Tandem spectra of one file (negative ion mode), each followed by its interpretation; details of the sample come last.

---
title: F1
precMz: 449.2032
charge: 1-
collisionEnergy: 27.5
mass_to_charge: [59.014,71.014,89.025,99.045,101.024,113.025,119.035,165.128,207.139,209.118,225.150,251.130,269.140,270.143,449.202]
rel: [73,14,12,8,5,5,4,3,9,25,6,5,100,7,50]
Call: Ion formula C20H33O11-; adduct and structure open. Confidence 1.00.
Peak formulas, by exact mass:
449.202 C20H33O11- precursor
269.140 C14H21O5- loss of C6H12O6
251.130 C14H19O4- loss of C6H14O7
225.150 C13H21O3-
209.118 C12H17O3-
207.139 C13H19O2-
119.035 C4H7O4-
113.025 C5H5O3-
101.024 C4H5O3-
99.045 C5H7O2-
89.025 C3H5O3-
71.014 C3H3O2-
59.014 C2H3O2-

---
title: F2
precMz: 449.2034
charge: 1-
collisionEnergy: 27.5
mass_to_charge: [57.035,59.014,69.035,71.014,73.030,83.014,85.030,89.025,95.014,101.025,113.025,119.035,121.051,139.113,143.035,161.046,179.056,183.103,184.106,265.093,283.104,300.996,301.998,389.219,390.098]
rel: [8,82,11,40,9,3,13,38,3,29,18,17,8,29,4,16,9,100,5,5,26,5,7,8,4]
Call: Ion formula C20H33O11-; adduct and structure open. Confidence 0.98.
Peak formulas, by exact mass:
283.104 C10H19O9- loss of C10H14O2
265.093 C10H17O8- loss of C10H16O3
183.103 C10H15O3-
179.056 C6H11O6-
161.046 C6H9O5-
139.113 C9H15O-
121.051 C4H9O4-
119.035 C4H7O4-
113.025 C5H5O3-
101.025 C4H5O3-
89.025 C3H5O3-
85.030 C4H5O2-
73.030 C3H5O2-
71.014 C3H3O2-
69.035 C4H5O-
59.014 C2H3O2-
57.035 C3H5O-

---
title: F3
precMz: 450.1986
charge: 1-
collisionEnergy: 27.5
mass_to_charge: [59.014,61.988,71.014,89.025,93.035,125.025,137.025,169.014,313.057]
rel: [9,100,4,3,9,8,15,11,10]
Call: Formula only (level 4): ion C19H32NO11-; adduct uncertain.
Peak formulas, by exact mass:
169.014 C7H5O5-
137.025 C7H5O3-
125.025 C6H5O3-
93.035 C6H5O-
71.014 C3H3O2-
59.014 C2H3O2-

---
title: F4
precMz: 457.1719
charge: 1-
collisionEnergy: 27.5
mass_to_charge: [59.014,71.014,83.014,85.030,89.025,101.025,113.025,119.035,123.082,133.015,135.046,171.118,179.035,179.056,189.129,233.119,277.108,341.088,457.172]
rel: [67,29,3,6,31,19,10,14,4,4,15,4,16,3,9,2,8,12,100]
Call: Likely formula C21H30O11 ([M-H]-, ion C21H29O11-). Confidence 0.97.
Peak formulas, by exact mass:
457.172 C21H29O11- precursor
341.088 C15H17O9- loss of C6H12O2
277.108 C15H17O5- loss of C6H12O6
189.129 C13H17O-
179.056 C6H11O6-
179.035 C9H7O4-
171.118 C13H15-
135.046 C8H7O2-
133.015 C4H5O5-
123.082 C8H11O-
119.035 C4H7O4-
113.025 C5H5O3-
101.025 C4H5O3-
89.025 C3H5O3-
85.030 C4H5O2-
71.014 C3H3O2-
59.014 C2H3O2-

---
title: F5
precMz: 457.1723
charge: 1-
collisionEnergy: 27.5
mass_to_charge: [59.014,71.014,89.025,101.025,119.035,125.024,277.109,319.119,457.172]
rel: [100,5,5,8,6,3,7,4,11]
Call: Ion formula C21H29O11-; adduct and structure open. Confidence 0.99.
Peak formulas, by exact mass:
457.172 C21H29O11- precursor
319.119 C17H19O6- loss of C4H10O5
277.109 C15H17O5- loss of C6H12O6
119.035 C4H7O4-
101.025 C4H5O3-
89.025 C3H5O3-
71.014 C3H3O2-
59.014 C2H3O2-

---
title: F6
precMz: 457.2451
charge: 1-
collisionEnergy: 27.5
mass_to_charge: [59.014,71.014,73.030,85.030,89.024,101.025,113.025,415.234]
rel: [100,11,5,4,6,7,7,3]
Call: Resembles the [M+HCOO]- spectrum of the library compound (CC1=CC2C(CC1OC1OC(CO)C(O)C(O)C1O)C(C)CC(=O)C2C(C)C, m/z 443.2287); the precursor differs by +CH2. (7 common, 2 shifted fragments) That gives C22H36O7 ([M+HCOO]-). Likely change: one more CH2 (methylated form or homolog).
Peak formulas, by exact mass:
113.025 C5H5O3-
101.025 C4H5O3-
89.024 C3H5O3-
85.030 C4H5O2-
73.030 C3H5O2-
71.014 C3H3O2-
59.014 C2H3O2-

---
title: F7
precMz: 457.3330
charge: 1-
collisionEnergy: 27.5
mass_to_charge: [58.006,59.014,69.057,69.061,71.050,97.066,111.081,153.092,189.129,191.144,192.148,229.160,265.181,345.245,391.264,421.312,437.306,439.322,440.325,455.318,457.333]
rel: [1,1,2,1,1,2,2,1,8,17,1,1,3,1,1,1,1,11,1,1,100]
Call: Likely formula C29H46O4 ([M-H]-, ion C29H45O4-). Confidence 0.93.
Peak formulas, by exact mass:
457.333 C29H45O4- precursor
439.322 C29H43O3- loss of H2O
421.312 C29H41O2- loss of 2 H2O
391.264 C27H35O2- loss of C2H10O2
265.181 C16H25O3- loss of C13H20O
191.144 C13H19O-
189.129 C13H17O-
111.081 C7H11O-
97.066 C6H9O-
59.014 C2H3O2-

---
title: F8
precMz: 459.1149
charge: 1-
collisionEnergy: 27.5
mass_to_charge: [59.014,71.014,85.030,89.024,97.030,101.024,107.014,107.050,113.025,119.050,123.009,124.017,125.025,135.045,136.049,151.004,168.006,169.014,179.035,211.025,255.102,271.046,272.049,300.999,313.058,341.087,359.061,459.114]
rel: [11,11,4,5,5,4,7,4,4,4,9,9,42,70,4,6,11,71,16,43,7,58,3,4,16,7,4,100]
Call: Likely formula C19H24O13 ([M-H]-, ion C19H23O13-). Confidence 0.97.
Peak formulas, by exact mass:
459.114 C19H23O13- precursor
341.087 C15H17O9- loss of C4H6O4
313.058 C13H13O9- loss of C6H10O4
271.046 C11H11O8- loss of C8H12O5
255.102 C16H15O3-
211.025 C9H7O6-
179.035 C9H7O4-
169.014 C7H5O5-
168.006 C7H4O5-•
135.045 C8H7O2-
125.025 C6H5O3-
124.017 C6H4O3-•
119.050 C8H7O-
113.025 C5H5O3-
107.050 C7H7O-
101.024 C4H5O3-
97.030 C5H5O2-
89.024 C3H5O3-
85.030 C4H5O2-
71.014 C3H3O2-
59.014 C2H3O2-

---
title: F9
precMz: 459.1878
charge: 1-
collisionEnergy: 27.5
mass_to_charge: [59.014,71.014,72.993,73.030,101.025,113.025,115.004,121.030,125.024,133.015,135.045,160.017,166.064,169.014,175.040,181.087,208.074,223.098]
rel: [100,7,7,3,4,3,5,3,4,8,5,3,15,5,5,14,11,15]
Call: Likely formula C21H32O11 ([M-H]-, ion C21H31O11-). Confidence 0.96.
Peak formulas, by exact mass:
223.098 C12H15O4-
208.074 C11H12O4-•
181.087 C10H13O3-
175.040 C10H7O3-
169.014 C7H5O5-
166.064 C9H10O3-•
135.045 C8H7O2-
133.015 C4H5O5-
115.004 C4H3O4-
72.993 C2HO3-
71.014 C3H3O2-
59.014 C2H3O2-

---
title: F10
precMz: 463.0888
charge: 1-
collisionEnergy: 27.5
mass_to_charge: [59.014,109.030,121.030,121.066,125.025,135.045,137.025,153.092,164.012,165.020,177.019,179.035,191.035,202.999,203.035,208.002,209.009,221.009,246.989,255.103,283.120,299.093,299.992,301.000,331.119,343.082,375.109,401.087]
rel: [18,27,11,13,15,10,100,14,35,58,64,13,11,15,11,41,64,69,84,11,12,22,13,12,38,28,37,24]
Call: Likely formula C21H20O12 ([M-H]-, ion C21H19O12-). Confidence 0.93.
Peak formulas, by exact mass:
401.087 C20H17O9- loss of CH2O3
375.109 C19H19O8- loss of C2O4
343.082 C18H15O7- loss of C3H4O5
331.119 C18H19O6- loss of C3O6
299.093 C17H15O5- loss of C4H4O7
255.103 C16H15O3-
209.009 C9H5O6-
203.035 C11H7O4-
191.035 C10H7O4-
179.035 C9H7O4-
177.019 C9H5O4-
165.020 C8H5O4-
153.092 C9H13O2-
137.025 C7H5O3-
135.045 C8H7O2-
125.025 C6H5O3-
121.066 C8H9O-
121.030 C7H5O2-
109.030 C6H5O2-
59.014 C2H3O2-

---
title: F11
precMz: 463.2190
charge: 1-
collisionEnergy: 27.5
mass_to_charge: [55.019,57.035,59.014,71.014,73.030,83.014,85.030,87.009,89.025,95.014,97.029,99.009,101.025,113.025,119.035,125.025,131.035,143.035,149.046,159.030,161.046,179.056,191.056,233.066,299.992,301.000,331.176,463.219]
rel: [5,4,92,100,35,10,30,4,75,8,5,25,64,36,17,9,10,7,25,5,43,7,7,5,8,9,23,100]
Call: Likely formula C21H36O11 ([M-H]-, ion C21H35O11-). Likely class: Prenol lipids. Confidence 0.97.
Peak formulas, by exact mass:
463.219 C21H35O11- precursor
331.176 C16H27O7- loss of C5H8O4
233.066 C9H13O7-
191.056 C7H11O6-
179.056 C6H11O6-
161.046 C6H9O5-
159.030 C6H7O5-
149.046 C5H9O5-
143.035 C6H7O4-
131.035 C5H7O4-
125.025 C6H5O3-
119.035 C4H7O4-
113.025 C5H5O3-
101.025 C4H5O3-
99.009 C4H3O3-
97.029 C5H5O2-
95.014 C5H3O2-
89.025 C3H5O3-
87.009 C3H3O3-
85.030 C4H5O2-
83.014 C4H3O2-
73.030 C3H5O2-
71.014 C3H3O2-
59.014 C2H3O2-
55.019 C3H3O-

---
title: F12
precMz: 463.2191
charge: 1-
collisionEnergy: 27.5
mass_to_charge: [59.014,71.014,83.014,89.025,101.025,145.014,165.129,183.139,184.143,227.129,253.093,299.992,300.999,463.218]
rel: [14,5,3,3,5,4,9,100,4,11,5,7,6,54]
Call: Likely formula C21H36O11 ([M-H]-, ion C21H35O11-). Confidence 0.96.
Peak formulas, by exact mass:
463.218 C21H35O11- precursor
253.093 C9H17O8-
227.129 C12H19O4-
183.139 C11H19O2-
165.129 C11H17O-
145.014 C5H5O5-
101.025 C4H5O3-
71.014 C3H3O2-
59.014 C2H3O2-

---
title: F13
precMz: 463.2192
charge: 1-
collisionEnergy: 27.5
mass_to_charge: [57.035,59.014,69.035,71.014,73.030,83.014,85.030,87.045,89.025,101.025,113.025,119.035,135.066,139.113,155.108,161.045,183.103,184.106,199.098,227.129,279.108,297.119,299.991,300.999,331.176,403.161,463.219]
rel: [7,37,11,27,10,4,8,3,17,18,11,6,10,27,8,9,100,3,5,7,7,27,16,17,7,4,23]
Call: Likely formula C21H36O11 ([M-H]-, ion C21H35O11-). Confidence 0.98.
Peak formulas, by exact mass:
463.219 C21H35O11- precursor
403.161 C18H27O10- loss of C3H8O
331.176 C16H27O7- loss of C5H8O4
297.119 C11H21O9- loss of C10H14O2
279.108 C11H19O8- loss of C10H16O3
227.129 C12H19O4-
199.098 C10H15O4-
183.103 C10H15O3-
161.045 C6H9O5-
155.108 C9H15O2-
139.113 C9H15O-
135.066 C5H11O4-
119.035 C4H7O4-
113.025 C5H5O3-
101.025 C4H5O3-
89.025 C3H5O3-
85.030 C4H5O2-
73.030 C3H5O2-
71.014 C3H3O2-
69.035 C4H5O-
59.014 C2H3O2-
57.035 C3H5O-

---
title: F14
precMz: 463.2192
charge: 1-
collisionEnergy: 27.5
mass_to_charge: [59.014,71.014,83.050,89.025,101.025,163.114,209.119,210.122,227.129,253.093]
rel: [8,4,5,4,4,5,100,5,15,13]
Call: Ion formula C21H35O11-; adduct and structure open. Confidence 0.98.
Peak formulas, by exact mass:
253.093 C9H17O8-
227.129 C12H19O4-
209.119 C12H17O3-
163.114 C11H15O-
101.025 C4H5O3-
89.025 C3H5O3-
83.050 C5H7O-
71.014 C3H3O2-
59.014 C2H3O2-

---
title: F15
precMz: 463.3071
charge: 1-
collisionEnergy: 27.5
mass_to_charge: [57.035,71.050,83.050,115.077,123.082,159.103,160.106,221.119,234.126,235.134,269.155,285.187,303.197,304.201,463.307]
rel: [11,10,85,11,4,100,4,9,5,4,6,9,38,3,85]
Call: Ion formula C27H43O6-; adduct and structure open. Confidence 0.98.
Peak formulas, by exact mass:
463.307 C27H43O6- precursor
303.197 C19H27O3- loss of C8H16O3
285.187 C19H25O2- loss of C8H18O4
221.119 C13H17O3-
159.103 C8H15O3-
123.082 C8H11O-
115.077 C6H11O2-
83.050 C5H7O-
71.050 C4H7O-
57.035 C3H5O-

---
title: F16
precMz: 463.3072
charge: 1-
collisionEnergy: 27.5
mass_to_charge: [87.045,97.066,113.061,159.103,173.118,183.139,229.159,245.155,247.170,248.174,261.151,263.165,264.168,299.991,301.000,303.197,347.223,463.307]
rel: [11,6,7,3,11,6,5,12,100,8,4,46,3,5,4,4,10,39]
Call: Best ion formula, uncertain: C27H43O6-. Confidence 0.83.
Peak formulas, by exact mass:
463.307 C27H43O6- precursor
347.223 C21H31O4- loss of C6H12O2
263.165 C16H23O3-
247.170 C16H23O2-
245.155 C16H21O2-
229.159 C16H21O-
183.139 C11H19O2-
173.118 C9H17O3-
113.061 C6H9O2-
97.066 C6H9O-
87.045 C4H7O2-

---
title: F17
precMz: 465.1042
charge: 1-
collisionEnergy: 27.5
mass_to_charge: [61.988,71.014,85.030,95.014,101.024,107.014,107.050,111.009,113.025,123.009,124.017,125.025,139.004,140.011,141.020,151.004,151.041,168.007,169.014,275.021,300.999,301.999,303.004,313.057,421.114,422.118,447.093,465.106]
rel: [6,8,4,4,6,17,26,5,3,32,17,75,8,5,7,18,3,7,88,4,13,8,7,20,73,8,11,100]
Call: Likely formula C21H22O12 ([M-H]-, ion C21H21O12-). Confidence 0.98.
Peak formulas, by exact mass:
465.106 C21H21O12- precursor
447.093 C21H19O11- loss of H2O
421.114 C20H21O10- loss of CO2
313.057 C13H13O9- loss of C8H8O3
275.021 C13H7O7- loss of C8H14O5
169.014 C7H5O5-
141.020 C6H5O4-
125.025 C6H5O3-
124.017 C6H4O3-•
111.009 C5H3O3-
107.050 C7H7O-
101.024 C4H5O3-
95.014 C5H3O2-
85.030 C4H5O2-
71.014 C3H3O2-

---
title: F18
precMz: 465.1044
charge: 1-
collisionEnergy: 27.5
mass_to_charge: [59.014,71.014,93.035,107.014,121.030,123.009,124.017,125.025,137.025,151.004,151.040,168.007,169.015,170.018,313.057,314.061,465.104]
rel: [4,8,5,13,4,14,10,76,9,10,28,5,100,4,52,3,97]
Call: Ion formula C21H21O12-; adduct and structure open. Confidence 1.00.
Peak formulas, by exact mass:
465.104 C21H21O12- precursor
313.057 C13H13O9- loss of C8H8O3
169.015 C7H5O5-
151.040 C8H7O3-
137.025 C7H5O3-
125.025 C6H5O3-
124.017 C6H4O3-•
121.030 C7H5O2-
93.035 C6H5O-
71.014 C3H3O2-
59.014 C2H3O2-

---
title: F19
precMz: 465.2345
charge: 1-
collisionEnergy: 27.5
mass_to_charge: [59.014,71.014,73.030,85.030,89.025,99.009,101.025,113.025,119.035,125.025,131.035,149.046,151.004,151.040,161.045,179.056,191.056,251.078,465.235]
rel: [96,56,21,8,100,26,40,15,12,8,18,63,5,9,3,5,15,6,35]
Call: Likely formula C21H38O11 ([M-H]-, ion C21H37O11-). Confidence 0.96.
Peak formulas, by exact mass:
465.235 C21H37O11- precursor
251.078 C9H15O8-
191.056 C7H11O6-
179.056 C6H11O6-
151.040 C8H7O3-
149.046 C5H9O5-
131.035 C5H7O4-
125.025 C6H5O3-
119.035 C4H7O4-
113.025 C5H5O3-
101.025 C4H5O3-
99.009 C4H3O3-
89.025 C3H5O3-
85.030 C4H5O2-
73.030 C3H5O2-
71.014 C3H3O2-
59.014 C2H3O2-

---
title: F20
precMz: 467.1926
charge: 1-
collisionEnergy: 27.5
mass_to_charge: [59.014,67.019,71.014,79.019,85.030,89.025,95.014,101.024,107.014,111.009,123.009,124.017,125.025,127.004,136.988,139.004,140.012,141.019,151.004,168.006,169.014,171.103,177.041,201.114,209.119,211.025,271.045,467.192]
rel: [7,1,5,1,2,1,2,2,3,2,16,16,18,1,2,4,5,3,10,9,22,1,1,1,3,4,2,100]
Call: Likely formula C23H32O10 ([M-H]-, ion C23H31O10-). Confidence 0.99.
Peak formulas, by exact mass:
467.192 C23H31O10- precursor
211.025 C9H7O6-
209.119 C12H17O3-
201.114 C10H17O4-
177.041 C6H9O6-
171.103 C9H15O3-
169.014 C7H5O5-
168.006 C7H4O5-•
141.019 C6H5O4-
140.012 C6H4O4-•
127.004 C5H3O4-
125.025 C6H5O3-
124.017 C6H4O3-•
111.009 C5H3O3-
101.024 C4H5O3-
95.014 C5H3O2-
89.025 C3H5O3-
85.030 C4H5O2-
79.019 C5H3O-
71.014 C3H3O2-
67.019 C4H3O-
59.014 C2H3O2-
Candidates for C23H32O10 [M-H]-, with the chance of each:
CC1=CCC(C(C)(C)OC2OC(COC(=O)c3cc(O)c(O)c(O)c3)C(O)C(O)C2O)CC1, p=0.12
CC1(C)C2CCC1(C)C(OC1OC(COC(=O)c3cc(O)c(O)c(O)c3)C(O)C(O)C1O)C2 (in silico), p=0.03
none of these, p=0.85

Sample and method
Species named by the depositors: Stachyurus yunnanensis
Acquired on: Q Exactive
Data set: Reference metabolome of Stachyurus yunnanensis, several tissues, redundant spectra removed
